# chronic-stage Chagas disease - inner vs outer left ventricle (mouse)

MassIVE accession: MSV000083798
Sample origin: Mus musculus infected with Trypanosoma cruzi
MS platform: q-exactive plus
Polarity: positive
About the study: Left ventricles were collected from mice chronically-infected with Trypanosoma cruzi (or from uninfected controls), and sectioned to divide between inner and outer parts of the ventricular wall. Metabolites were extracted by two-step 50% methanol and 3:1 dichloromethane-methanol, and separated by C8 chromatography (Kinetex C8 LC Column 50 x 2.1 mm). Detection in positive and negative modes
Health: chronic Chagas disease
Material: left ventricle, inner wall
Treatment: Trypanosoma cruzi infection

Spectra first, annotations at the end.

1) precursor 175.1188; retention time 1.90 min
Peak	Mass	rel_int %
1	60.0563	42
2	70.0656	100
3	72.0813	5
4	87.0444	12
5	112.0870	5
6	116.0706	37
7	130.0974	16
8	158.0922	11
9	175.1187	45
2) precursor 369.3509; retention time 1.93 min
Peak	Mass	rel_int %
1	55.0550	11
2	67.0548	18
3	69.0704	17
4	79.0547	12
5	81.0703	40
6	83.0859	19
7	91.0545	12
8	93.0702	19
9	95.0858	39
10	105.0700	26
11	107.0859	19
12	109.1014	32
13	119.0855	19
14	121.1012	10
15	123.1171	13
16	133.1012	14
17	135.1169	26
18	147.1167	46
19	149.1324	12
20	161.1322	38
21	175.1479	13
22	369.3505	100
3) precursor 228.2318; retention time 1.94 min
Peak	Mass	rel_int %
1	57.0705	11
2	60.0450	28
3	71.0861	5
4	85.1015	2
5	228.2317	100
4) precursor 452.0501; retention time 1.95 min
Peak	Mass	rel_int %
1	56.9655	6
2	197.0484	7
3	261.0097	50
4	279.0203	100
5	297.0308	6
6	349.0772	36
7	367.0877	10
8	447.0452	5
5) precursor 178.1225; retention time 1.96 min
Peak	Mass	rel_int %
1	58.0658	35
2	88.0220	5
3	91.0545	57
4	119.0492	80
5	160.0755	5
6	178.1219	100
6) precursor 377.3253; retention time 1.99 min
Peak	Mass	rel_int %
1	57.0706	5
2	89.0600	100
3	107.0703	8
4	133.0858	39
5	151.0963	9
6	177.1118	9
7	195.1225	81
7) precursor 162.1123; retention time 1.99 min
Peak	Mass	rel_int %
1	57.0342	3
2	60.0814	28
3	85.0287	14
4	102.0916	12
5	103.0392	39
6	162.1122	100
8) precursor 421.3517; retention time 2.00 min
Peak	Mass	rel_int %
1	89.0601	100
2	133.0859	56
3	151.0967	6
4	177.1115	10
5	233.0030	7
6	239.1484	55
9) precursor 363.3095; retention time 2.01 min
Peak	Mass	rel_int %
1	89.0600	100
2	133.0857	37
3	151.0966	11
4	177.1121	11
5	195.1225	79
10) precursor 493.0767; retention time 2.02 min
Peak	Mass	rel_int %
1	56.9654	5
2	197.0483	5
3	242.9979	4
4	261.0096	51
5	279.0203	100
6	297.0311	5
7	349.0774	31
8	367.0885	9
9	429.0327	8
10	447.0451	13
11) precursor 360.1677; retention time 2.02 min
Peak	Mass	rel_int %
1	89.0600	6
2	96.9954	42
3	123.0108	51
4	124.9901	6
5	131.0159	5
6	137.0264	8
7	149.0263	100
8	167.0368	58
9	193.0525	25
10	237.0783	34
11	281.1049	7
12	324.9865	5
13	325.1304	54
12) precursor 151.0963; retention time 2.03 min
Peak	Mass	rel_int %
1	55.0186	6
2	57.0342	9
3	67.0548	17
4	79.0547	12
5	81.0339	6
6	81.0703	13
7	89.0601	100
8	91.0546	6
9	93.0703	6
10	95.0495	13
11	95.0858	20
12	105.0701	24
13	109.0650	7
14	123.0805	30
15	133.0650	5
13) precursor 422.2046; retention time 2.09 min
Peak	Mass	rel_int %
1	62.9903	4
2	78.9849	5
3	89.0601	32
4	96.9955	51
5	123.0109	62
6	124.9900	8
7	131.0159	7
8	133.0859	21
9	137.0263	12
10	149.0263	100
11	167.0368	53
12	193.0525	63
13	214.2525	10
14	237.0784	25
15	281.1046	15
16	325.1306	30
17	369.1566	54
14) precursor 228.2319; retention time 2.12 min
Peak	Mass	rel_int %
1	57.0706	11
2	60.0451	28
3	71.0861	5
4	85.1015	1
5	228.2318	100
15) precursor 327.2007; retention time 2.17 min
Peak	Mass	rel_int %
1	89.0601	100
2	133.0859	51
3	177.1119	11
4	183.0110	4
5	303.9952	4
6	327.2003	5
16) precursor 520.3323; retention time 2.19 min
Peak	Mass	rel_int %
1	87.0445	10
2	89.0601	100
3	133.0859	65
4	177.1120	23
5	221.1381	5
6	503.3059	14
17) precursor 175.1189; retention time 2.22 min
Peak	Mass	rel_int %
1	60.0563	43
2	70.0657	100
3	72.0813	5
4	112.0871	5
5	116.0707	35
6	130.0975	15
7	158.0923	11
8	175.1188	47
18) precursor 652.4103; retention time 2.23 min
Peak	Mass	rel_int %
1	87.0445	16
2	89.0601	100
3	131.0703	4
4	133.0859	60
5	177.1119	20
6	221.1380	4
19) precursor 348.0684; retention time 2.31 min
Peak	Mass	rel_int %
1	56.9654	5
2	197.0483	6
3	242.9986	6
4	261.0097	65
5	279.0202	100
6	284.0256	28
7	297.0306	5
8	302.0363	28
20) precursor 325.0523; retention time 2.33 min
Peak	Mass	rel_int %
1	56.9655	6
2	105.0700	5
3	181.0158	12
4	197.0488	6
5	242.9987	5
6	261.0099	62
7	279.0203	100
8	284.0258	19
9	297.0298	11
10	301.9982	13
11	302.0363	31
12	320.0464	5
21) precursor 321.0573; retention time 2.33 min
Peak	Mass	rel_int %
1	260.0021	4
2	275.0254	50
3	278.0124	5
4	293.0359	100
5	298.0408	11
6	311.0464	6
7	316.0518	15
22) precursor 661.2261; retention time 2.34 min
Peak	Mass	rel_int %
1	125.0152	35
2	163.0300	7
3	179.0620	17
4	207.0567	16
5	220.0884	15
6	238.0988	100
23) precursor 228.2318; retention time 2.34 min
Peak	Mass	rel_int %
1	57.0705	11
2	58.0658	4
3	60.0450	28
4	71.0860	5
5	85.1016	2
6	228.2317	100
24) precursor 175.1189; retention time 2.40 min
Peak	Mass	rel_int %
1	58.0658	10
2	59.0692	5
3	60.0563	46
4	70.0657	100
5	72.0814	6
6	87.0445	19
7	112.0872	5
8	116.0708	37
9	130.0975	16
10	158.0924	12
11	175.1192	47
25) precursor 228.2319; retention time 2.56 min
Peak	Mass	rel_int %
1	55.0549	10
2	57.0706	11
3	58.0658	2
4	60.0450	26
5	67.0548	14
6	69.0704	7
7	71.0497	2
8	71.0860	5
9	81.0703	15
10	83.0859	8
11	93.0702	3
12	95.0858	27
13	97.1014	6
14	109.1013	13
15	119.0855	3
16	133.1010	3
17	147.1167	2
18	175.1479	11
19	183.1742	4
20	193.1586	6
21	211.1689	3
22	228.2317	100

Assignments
1 (175.1188): Putatively Arginine (C6H14N4O2, [M+H]+): N=C(N)NCCCC(N)C(=O)O. Compound class: Organic acids and derivatives / Carboxylic acids and derivatives.
2 (369.3509): Ion formula C27H45+; adduct and structure open. Likely class: Steroids and steroid derivatives.
3 (228.2318): C14H30NO+; most likely C14H29NO as [M+H]+. No structure assigned.
Possible structures for C14H29NO [M+H]+ (probability): 0.32 N-dodecylacetamide, CCCCCCCCCCCCNC(C)=O; 0.68 not listed
4 (452.0501): Not annotated.
5 (178.1225): Ion formula C11H16NO+; adduct and structure open.
Possible structures for C11H16NO [M]+ (probability): 0.52 trimethyl(phenacyl)azanium, C[N+](C)(C)CC(=O)c1ccccc1; 0.48 not listed
6 (377.3253): C21H45O5+; most likely C21H44O5 as [M+H]+. No structure assigned. Likely class: Organooxygen compounds.
Possible structures for C21H44O5 [M+H]+ (probability): 0.33 2-[2-[2-(2-tridecoxyethoxy)ethoxy]ethoxy]ethanol, CCCCCCCCCCCCCOCCOCCOCCOCCO; 0.67 not listed
7 (162.1123): Ion formula C7H16NO3+; adduct and structure open.
8 (421.3517): C23H49O6+; most likely C23H48O6 as [M+H]+. No structure assigned. Likely class: Organooxygen compounds.
Possible structures for C23H48O6 [M+H]+ (probability): 0.16 2-[2-[2-[2-(2-tridecoxyethoxy)ethoxy]ethoxy]ethoxy]ethanol, CCCCCCCCCCCCCOCCOCCOCCOCCOCCO; 0.08 CCCCCCCCCCCC(C)OCCOCCOCCOCCOCCO (in silico); 0.76 not listed
9 (363.3095): C20H43O5+; most likely C20H42O5 as [M+H]+. No structure assigned. Likely class: Organooxygen compounds.
Possible structures for C20H42O5 [M+H]+ (probability): 0.30 3,6,9,12-Tetraoxatetracosan-1-ol, CCCCCCCCCCCCOCCOCCOCCOCCO; 0.08 2-[2-[2-(2-dodecan-2-yloxyethoxy)ethoxy]ethoxy]ethanol, CCCCCCCCCCC(C)OCCOCCOCCOCCO; 0.62 not listed
10 (493.0767): No confident match or formula.
11 (360.1677): No confident match or formula.
12 (151.0963): Fragments: 89.0601 C4H9O2+, 81.0339 C5H5O+, 79.0547 C6H7+, 67.0548 C5H7+, 57.0342 C3H5O+, 55.0186 C3H3O+. C6H15O4+; most likely C6H14O4 as [M+H]+. No structure assigned. Likely class: Organooxygen compounds.
Possible structures for C6H14O4 [M+H]+ (probability): 0.62 Triethylene glycol, OCCOCCOCCO; 0.38 not listed
13 (422.2046): No confident match or formula.
14 (228.2319): C14H30NO+; most likely C14H29NO as [M+H]+. No structure assigned.
Possible structures for C14H29NO [M+H]+ (probability): 0.32 N-dodecylacetamide, CCCCCCCCCCCCNC(C)=O; 0.68 not listed
15 (327.2007): Ion formula C14H31O8+; adduct and structure open. Likely class: Organooxygen compounds. Possibly formed in the source.
16 (520.3323): Level 2: undecaethylene glycol | C22H46O12 | [M+NH4]+ | OCCOCCOCCOCCOCCOCCOCCOCCOCCOCCOCCO. Class: Organic oxygen compounds > Organooxygen compounds.
17 (175.1189): Neutral formula C6H14N4O2 ([M+H]+); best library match Arginine, SMILES N=C(N)NCCCC(N)C(=O)O. Compound class: Carboxylic acids and derivatives.
18 (652.4103): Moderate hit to HO-PEG14-OH, OCCOCCOCCOCCOCCOCCOCCOCCOCCOCCOCCOCCOCCOCCO; C28H58O15 as [M+NH4]+. The formula is firmer than the structure.
19 (348.0684): Unassigned.
20 (325.0523): Unknown.
21 (321.0573): No annotation.
22 (661.2261): Unknown.
23 (228.2318): Ion formula C14H30NO+; adduct and structure open.
24 (175.1189): Arginine, C6H14N4O2, [M+H]+, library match (level 2). SMILES N=C(N)NCCCC(N)C(=O)O. Class: Organic acids and derivatives > Carboxylic acids and derivatives.
25 (228.2319): Fragments: 95.0858 C7H11+, 60.0450 C2H6NO+. Ion formula C14H30NO+; adduct and structure open.
